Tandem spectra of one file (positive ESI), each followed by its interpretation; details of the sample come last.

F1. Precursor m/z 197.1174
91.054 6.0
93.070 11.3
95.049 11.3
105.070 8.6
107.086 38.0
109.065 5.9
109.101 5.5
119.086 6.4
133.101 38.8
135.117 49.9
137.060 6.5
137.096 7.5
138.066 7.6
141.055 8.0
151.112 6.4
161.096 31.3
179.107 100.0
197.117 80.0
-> [M+H]+, C11H16O3, C1=C2C(C)(C)CC(O)CC2(C)OC1=O, Loliolide [level 2]. (Benzofurans). Eluted at 3.3 min.
Assigned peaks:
  197.117 C11H17O3+ precursor
  179.107 C11H15O2+ (H2O lost)
  161.096 C11H13O+ (2 H2O lost)
  151.112 C10H15O+ (CH2O2 lost)
  137.096 C9H13O+ (C2H4O2 lost)
  137.060 C8H9O2+ (C3H8O lost)
  135.117 C10H15+ (CH2O3 lost)
  133.101 C10H13+ (CH2O2 + H2O lost)
  119.086 C9H11+ (C2H6O3 lost)
  109.101 C8H13+ (C3H4O3 lost)
  109.065 C7H9O+ (C4H8O2 lost)
  107.086 C8H11+ (C3H6O3 lost)
  105.070 C8H9+ (C3H8O3 lost)
  95.049 C6H7O+
  93.070 C7H9+
  91.054 C7H7+

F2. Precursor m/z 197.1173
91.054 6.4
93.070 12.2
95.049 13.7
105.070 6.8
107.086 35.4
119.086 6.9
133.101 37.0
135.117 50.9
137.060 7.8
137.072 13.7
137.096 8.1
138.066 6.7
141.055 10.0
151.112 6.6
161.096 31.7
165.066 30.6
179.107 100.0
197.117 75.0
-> [M+H]+ of Loliolide (C11H16O3); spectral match. CC1(C)CC(O)CC2(C)OC(=O)C=C12. Eluted at 3.4 min.
Assigned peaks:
  197.117 C11H17O3+ precursor
  179.107 C11H15O2+ (H2O lost)
  161.096 C11H13O+ (2 H2O lost)
  151.112 C10H15O+ (CH2O2 lost)
  137.096 C9H13O+ (C2H4O2 lost)
  137.060 C8H9O2+ (C3H8O lost)
  135.117 C10H15+ (CH2O3 lost)
  133.101 C10H13+ (CH2O2 + H2O lost)
  119.086 C9H11+ (C2H6O3 lost)
  107.086 C8H11+ (C3H6O3 lost)
  105.070 C8H9+ (C3H8O3 lost)
  95.049 C6H7O+
  93.070 C7H9+
  91.054 C7H7+

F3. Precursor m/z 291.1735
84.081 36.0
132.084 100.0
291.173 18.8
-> Likely formula C13H26N2O3S ([M+H]+, ion C13H27N2O3S+). Likely class: Carboxylic acids and derivatives. Confidence 0.99. Eluted at 3.5 min.
Assigned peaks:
  291.173 C13H27N2O3S+ precursor
  132.084 C6H14NS+
  84.081 C5H10N+

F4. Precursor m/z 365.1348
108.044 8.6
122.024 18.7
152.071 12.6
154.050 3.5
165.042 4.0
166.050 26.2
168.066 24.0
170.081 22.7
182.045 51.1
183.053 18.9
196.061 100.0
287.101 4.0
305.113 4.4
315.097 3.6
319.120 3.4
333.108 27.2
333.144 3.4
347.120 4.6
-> Formula C17H20N2O7 ([M+H]+), rings plus double bonds: 9. No structure assigned. Eluted at 3.5 min.
Assigned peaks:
  333.108 C16H17N2O6+ (CH4O lost)
  305.113 C15H17N2O5+ (C2H4O2 lost)
  196.061 C9H10NO4+
  183.053 C8H9NO4+•
  182.045 C8H8NO4+
  170.081 C8H12NO3+
  168.066 C8H10NO3+
  166.050 C8H8NO3+
  152.071 C8H10NO2+
  122.024 C6H4NO2+
  108.044 C6H6NO+

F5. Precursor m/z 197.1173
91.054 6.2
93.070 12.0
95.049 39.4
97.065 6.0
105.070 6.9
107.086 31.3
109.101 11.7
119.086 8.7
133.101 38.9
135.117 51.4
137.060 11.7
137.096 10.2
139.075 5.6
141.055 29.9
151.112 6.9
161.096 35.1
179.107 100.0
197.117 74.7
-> Putatively Loliolide (C11H16O3, [M+H]+): CC1(C)CC(O)CC2(C)OC(=O)C=C12. Eluted at 3.5 min.
Assigned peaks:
  197.117 C11H17O3+ precursor
  179.107 C11H15O2+ (H2O lost)
  161.096 C11H13O+ (2 H2O lost)
  151.112 C10H15O+ (CH2O2 lost)
  137.096 C9H13O+ (C2H4O2 lost)
  137.060 C8H9O2+ (C3H8O lost)
  135.117 C10H15+ (CH2O3 lost)
  133.101 C10H13+ (CH2O2 + H2O lost)
  119.086 C9H11+ (C2H6O3 lost)
  109.101 C8H13+ (C3H4O3 lost)
  107.086 C8H11+ (C3H6O3 lost)
  105.070 C8H9+ (C3H8O3 lost)
  95.049 C6H7O+
  93.070 C7H9+
  91.054 C7H7+

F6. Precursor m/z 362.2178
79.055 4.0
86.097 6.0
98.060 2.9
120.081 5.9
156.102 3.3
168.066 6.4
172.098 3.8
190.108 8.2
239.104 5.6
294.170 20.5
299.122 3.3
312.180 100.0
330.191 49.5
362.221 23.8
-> Likely formula C17H31NO7 ([M+H]+, ion C17H32NO7+). Confidence 0.94. Eluted at 3.6 min.
Assigned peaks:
  362.221 C17H32NO7+ precursor
  330.191 C16H28NO6+ (CH4O lost)
  312.180 C16H26NO5+ (CH6O2 lost)
  294.170 C16H24NO4+ (CH8O3 lost)
  190.108 C8H16NO4+
  168.066 C8H10NO3+
  120.081 C8H10N+
  86.097 C5H12N+

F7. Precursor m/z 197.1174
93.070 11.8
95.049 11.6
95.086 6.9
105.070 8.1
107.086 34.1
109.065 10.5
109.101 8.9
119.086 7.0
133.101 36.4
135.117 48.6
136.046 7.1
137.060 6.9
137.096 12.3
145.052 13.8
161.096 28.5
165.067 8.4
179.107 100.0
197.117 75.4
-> C11H16O3, seen as [M+H]+. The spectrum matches Loliolide, CC1(C)CC(O)CC2(C)OC(=O)C=C12 (MSI level 2). Eluted at 3.6 min.
Assigned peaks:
  197.117 C11H17O3+ precursor
  179.107 C11H15O2+ (H2O lost)
  161.096 C11H13O+ (2 H2O lost)
  137.096 C9H13O+ (C2H4O2 lost)
  137.060 C8H9O2+ (C3H8O lost)
  135.117 C10H15+ (CH2O3 lost)
  133.101 C10H13+ (CH2O2 + H2O lost)
  119.086 C9H11+ (C2H6O3 lost)
  109.101 C8H13+ (C3H4O3 lost)
  109.065 C7H9O+ (C4H8O2 lost)
  107.086 C8H11+ (C3H6O3 lost)
  105.070 C8H9+ (C3H8O3 lost)
  95.086 C7H11+
  95.049 C6H7O+
  93.070 C7H9+

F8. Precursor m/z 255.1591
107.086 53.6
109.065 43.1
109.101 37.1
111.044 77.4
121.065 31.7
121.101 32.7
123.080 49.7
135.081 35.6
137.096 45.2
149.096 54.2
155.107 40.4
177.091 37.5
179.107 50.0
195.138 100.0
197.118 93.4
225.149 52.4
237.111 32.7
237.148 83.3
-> The ion is C14H23O4+. Confidence 0.98. Eluted at 3.7 min.
Assigned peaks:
  237.148 C14H21O3+ (H2O lost)
  225.149 C13H21O3+ (CH2O lost)
  197.118 C11H17O3+ (C3H6O lost)
  195.138 C12H19O2+ (C2H4O2 lost)
  179.107 C11H15O2+ (C3H8O2 lost)
  177.091 C11H13O2+ (C3H10O2 lost)
  155.107 C9H15O2+
  149.096 C10H13O+
  137.096 C9H13O+
  135.081 C9H11O+
  123.080 C8H11O+
  121.101 C9H13+
  121.065 C8H9O+
  111.044 C6H7O2+
  109.101 C8H13+
  109.065 C7H9O+
  107.086 C8H11+

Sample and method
Sample origin: Pseudo-nitzschia hasleana
Mass spectrometer: Q-Exactive
Extract: unfiltered
Material: culture dissolved organic matter
Project: Pseudonitzschia Metabolomes
Tags: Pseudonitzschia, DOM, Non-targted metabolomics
